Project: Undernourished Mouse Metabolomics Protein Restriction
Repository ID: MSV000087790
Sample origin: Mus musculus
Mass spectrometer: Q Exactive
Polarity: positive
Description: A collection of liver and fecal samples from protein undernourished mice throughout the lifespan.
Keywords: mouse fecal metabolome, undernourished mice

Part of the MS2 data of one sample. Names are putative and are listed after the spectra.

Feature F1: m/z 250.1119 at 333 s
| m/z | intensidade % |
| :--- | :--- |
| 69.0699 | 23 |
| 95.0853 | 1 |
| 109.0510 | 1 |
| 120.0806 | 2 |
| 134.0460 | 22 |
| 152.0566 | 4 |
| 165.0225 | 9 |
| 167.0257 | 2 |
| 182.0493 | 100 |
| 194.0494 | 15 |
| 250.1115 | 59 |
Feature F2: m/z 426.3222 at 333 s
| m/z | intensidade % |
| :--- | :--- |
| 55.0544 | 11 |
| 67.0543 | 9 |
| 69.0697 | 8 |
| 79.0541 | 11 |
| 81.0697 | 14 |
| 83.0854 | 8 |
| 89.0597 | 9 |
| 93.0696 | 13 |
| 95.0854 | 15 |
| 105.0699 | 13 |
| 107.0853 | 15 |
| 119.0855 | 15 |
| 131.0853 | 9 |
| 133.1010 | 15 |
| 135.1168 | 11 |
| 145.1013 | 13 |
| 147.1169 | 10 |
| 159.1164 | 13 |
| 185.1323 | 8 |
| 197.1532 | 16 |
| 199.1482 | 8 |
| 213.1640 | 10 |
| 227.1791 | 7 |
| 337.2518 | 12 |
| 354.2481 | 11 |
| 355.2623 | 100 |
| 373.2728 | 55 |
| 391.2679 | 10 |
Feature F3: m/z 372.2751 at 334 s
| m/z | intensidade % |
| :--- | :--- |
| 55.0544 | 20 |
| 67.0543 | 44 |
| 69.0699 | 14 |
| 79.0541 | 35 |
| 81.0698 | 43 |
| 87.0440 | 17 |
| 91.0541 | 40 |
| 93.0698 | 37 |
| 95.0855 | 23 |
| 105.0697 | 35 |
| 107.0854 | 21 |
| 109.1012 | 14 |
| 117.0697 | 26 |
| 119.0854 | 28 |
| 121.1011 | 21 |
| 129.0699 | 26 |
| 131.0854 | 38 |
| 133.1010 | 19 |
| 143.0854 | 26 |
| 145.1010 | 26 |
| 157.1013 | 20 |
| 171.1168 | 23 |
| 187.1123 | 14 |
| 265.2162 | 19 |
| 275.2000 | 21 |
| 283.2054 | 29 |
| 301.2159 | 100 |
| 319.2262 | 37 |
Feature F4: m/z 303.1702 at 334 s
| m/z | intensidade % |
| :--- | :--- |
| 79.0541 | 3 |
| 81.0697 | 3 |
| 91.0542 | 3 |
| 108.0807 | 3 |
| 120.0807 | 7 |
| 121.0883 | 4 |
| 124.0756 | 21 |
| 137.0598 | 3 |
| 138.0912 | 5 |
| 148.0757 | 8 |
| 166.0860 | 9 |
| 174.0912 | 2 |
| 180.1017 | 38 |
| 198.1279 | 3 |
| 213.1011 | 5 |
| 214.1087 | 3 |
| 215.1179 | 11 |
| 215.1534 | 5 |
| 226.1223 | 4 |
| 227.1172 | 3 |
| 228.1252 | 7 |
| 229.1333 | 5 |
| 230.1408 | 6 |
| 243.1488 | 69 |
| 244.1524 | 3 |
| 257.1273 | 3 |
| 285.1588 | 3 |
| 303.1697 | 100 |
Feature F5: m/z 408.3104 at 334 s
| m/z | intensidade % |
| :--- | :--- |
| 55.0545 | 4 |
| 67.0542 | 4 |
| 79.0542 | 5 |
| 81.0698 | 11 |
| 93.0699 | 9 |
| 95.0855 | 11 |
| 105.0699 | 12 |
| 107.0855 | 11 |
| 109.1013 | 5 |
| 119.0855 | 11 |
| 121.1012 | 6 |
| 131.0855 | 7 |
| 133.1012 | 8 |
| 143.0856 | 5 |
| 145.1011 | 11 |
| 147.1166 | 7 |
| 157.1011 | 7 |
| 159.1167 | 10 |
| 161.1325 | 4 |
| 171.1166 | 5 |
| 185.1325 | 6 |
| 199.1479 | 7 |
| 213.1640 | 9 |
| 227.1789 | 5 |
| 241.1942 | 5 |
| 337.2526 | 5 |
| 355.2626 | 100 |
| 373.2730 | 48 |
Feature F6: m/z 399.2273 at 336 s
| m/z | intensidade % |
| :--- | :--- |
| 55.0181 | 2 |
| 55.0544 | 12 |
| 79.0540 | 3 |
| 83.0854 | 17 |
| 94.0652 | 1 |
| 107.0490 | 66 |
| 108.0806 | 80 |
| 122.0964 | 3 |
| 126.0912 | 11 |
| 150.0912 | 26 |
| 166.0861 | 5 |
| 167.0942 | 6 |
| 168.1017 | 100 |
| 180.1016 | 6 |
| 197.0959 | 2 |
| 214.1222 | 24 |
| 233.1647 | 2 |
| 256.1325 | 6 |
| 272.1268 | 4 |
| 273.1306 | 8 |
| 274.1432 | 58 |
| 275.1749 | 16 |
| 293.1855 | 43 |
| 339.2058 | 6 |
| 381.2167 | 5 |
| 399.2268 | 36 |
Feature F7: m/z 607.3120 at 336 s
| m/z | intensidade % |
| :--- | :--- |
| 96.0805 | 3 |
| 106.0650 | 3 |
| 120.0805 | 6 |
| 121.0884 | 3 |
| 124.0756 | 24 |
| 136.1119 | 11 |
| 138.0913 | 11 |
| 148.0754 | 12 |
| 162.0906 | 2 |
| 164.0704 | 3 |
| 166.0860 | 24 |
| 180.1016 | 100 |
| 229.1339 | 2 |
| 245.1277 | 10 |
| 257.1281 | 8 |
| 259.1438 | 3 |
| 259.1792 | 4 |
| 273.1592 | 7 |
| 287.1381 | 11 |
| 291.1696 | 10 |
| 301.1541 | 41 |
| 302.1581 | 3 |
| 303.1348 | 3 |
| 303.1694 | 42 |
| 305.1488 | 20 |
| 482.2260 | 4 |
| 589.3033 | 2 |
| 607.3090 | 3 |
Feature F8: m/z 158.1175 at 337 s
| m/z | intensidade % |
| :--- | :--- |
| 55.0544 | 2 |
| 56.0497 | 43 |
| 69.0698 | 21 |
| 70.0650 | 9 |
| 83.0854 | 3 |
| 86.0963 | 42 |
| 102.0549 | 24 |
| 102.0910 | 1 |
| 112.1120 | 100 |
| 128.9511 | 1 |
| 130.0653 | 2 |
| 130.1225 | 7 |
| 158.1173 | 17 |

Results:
F1 (250.1119): C11H16N5S+; most likely C11H15N5S as [M+H]+. No structure assigned.
Possible structures for C11H15N5S [M+H]+ (probability): N-(3-methylbut-2-enyl)-2-methylsulfanyl-7H-purin-6-amine, CSc1nc(NCC=C(C)C)c2[nH]cnc2n1, p=0.34 | none of these, p=0.66
Assigned peaks: m/z 69.0699 C5H9+ (loss of C6H7N5S) | m/z 134.0460 C5H4N5+ (loss of C6H12S) | m/z 165.0225 C6H5N4S+ (loss of C5H11N) | m/z 182.0493 C6H8N5S+ (loss of C5H8) | m/z 194.0494 C7H8N5S+ (loss of C4H8) | m/z 250.1115 C11H16N5S+ precursor
F2 (426.3222): [M+NH4]+, C24H40O5, CC(CCC(=O)O)C1CCC2C3C(O)CC4CC(O)CCC4(C)C3CC(O)C12C, cholic acid [level 2] No standard was run, so an isomer is possible.
Assigned peaks: m/z 55.0544 C4H7+ | m/z 67.0543 C5H7+ | m/z 69.0697 C5H9+ | m/z 79.0541 C6H7+ | m/z 81.0697 C6H9+ | m/z 83.0854 C6H11+ | m/z 93.0696 C7H9+ | m/z 95.0854 C7H11+ | m/z 105.0699 C8H9+ | m/z 107.0853 C8H11+ | m/z 119.0855 C9H11+ | m/z 131.0853 C10H11+ | m/z 133.1010 C10H13+ | m/z 135.1168 C10H15+ | m/z 145.1013 C11H13+ | m/z 147.1169 C11H15+ | m/z 159.1164 C12H15+ | m/z 185.1323 C14H17+ | m/z 199.1482 C15H19+ | m/z 213.1640 C16H21+ | m/z 227.1791 C17H23+ (loss of C7H21NO5) | m/z 337.2518 C24H33O+ (loss of H11NO4) | m/z 355.2623 C24H35O2+ (loss of H9NO3) | m/z 373.2728 C24H37O3+ (loss of 2 H2O + NH3)
F3 (372.2751): Putatively dinoprost (C20H34O5, [M+NH4]+): CCCCCC(O)C=CC1C(O)CC(O)C1CC=CCCCC(=O)O.
Assigned peaks: m/z 55.0544 C4H7+ | m/z 67.0543 C5H7+ | m/z 69.0699 C5H9+ | m/z 79.0541 C6H7+ | m/z 81.0698 C6H9+ | m/z 91.0541 C7H7+ | m/z 93.0698 C7H9+ | m/z 95.0855 C7H11+ | m/z 105.0697 C8H9+ | m/z 107.0854 C8H11+ | m/z 117.0697 C9H9+ | m/z 119.0854 C9H11+ | m/z 121.1011 C9H13+ | m/z 129.0699 C10H9+ | m/z 131.0854 C10H11+ | m/z 133.1010 C10H13+ | m/z 143.0854 C11H11+ | m/z 145.1010 C11H13+ | m/z 157.1013 C12H13+ | m/z 171.1168 C13H15+ | m/z 187.1123 C13H15O+ (loss of C7H23NO4) | m/z 265.2162 C17H29O2+ (loss of C3H9NO3) | m/z 275.2000 C18H27O2+ (loss of C2H11NO3) | m/z 283.2054 C20H27O+ (loss of H11NO4) | m/z 301.2159 C20H29O2+ (loss of H9NO3) | m/z 319.2262 C20H31O3+ (loss of 2 H2O + NH3)
F4 (303.1702): Ion formula C17H23N2O3+; adduct and structure open. May be an in-source fragment.
Assigned peaks: m/z 79.0541 C6H7+ | m/z 81.0697 C6H9+ | m/z 120.0807 C8H10N+ (loss of C9H13NO3) | m/z 124.0756 C7H10NO+ (loss of C10H13NO2) | m/z 137.0598 C8H9O2+ (loss of C9H14N2O) | m/z 138.0912 C8H12NO+ (loss of C9H11NO2) | m/z 148.0757 C9H10NO+ (loss of C8H13NO2) | m/z 166.0860 C9H12NO2+ (loss of C8H11NO) | m/z 180.1017 C10H14NO2+ (loss of C7H9NO) | m/z 213.1011 C13H13N2O+ (loss of C4H10O2) | m/z 215.1179 C13H15N2O+ (loss of C4H8O2) | m/z 215.1534 C14H19N2+ (loss of C3H4O3) | m/z 226.1223 C15H16NO+ (loss of C2H7NO2) | m/z 227.1172 C14H15N2O+ (loss of C3H8O2) | m/z 229.1333 C14H17N2O+ (loss of C3H6O2) | m/z 243.1488 C15H19N2O+ (loss of C2H4O2) | m/z 257.1273 C15H17N2O2+ (loss of C2H6O) | m/z 285.1588 C17H21N2O2+ (loss of H2O) | m/z 303.1697 C17H23N2O3+ precursor
F5 (408.3104): Ion formula C24H42NO4+; adduct and structure open.
Assigned peaks: m/z 55.0545 C4H7+ | m/z 67.0542 C5H7+ | m/z 79.0542 C6H7+ | m/z 81.0698 C6H9+ | m/z 93.0699 C7H9+ | m/z 95.0855 C7H11+ | m/z 105.0699 C8H9+ | m/z 107.0855 C8H11+ | m/z 109.1013 C8H13+ | m/z 119.0855 C9H11+ | m/z 121.1012 C9H13+ | m/z 131.0855 C10H11+ | m/z 133.1012 C10H13+ | m/z 143.0856 C11H11+ | m/z 145.1011 C11H13+ | m/z 147.1166 C11H15+ | m/z 157.1011 C12H13+ | m/z 159.1167 C12H15+ | m/z 171.1166 C13H15+ | m/z 185.1325 C14H17+ | m/z 199.1479 C15H19+ | m/z 213.1640 C16H21+ (loss of C8H21NO4) | m/z 337.2526 C24H33O+ (loss of H9NO3) | m/z 355.2626 C24H35O2+ (loss of 2 H2O + NH3) | m/z 373.2730 C24H37O3+ (loss of H2O + NH3)
F6 (399.2273): C23H31N2O4+; most likely C23H30N2O4 as [M+H]+. No structure assigned.
Assigned peaks: m/z 55.0544 C4H7+ | m/z 83.0854 C6H11+ | m/z 107.0490 C7H7O+ | m/z 108.0806 C7H10N+ | m/z 126.0912 C7H12NO+ | m/z 150.0912 C9H12NO+ | m/z 166.0861 C9H12NO2+ | m/z 168.1017 C9H14NO2+ | m/z 180.1016 C10H14NO2+ | m/z 214.1222 C14H16NO+ (loss of C9H15NO3) | m/z 256.1325 C16H18NO2+ (loss of C7H13NO2) | m/z 274.1432 C16H20NO3+ (loss of C7H11NO) | m/z 275.1749 C16H23N2O2+ (loss of C7H8O2) | m/z 293.1855 C16H25N2O3+ (loss of C7H6O) | m/z 339.2058 C21H27N2O2+ (loss of C2H4O2) | m/z 381.2167 C23H29N2O3+ (loss of H2O) | m/z 399.2268 C23H31N2O4+ precursor
F7 (607.3120): C33H43N4O7+; most likely C33H42N4O7 as [M+H]+. No structure assigned.
Assigned peaks: m/z 120.0805 C8H10N+ | m/z 124.0756 C7H10NO+ | m/z 136.1119 C9H14N+ | m/z 138.0913 C8H12NO+ | m/z 148.0754 C9H10NO+ | m/z 166.0860 C9H12NO2+ | m/z 180.1016 C10H14NO2+ | m/z 245.1277 C14H17N2O2+ | m/z 257.1281 C15H17N2O2+ | m/z 273.1592 C16H21N2O2+ | m/z 287.1381 C16H19N2O3+ | m/z 291.1696 C16H23N2O3+ | m/z 301.1541 C17H21N2O3+ | m/z 303.1694 C17H23N2O3+ | m/z 305.1488 C16H21N2O4+ | m/z 607.3090 C33H43N4O7+ precursor
F8 (158.1175): C8H16NO2+; most likely C8H15NO2 as [M+H]+. No structure assigned.
Possible structures for C8H15NO2 [M+H]+ (probability): 2-(ethenylamino)-4-methylpentanoic acid, C=CNC(CC(C)C)C(=O)O, p=0.13 | 2-methyl-4-(2-methylpropyl)-1,3-oxazolidin-5-one, CC(C)CC1NC(C)OC1=O, p=0.04 | none of these, p=0.83
Assigned peaks: m/z 56.0497 C3H6N+ (loss of C5H10O2) | m/z 69.0698 C5H9+ (loss of C3H7NO2) | m/z 70.0650 C4H8N+ (loss of C4H8O2) | m/z 86.0963 C5H12N+ (loss of C3H4O2) | m/z 102.0549 C4H8NO2+ (loss of C4H8) | m/z 112.1120 C7H14N+ (loss of CH2O2) | m/z 130.1225 C7H16NO+ (loss of CO) | m/z 158.1173 C8H16NO2+ precursor
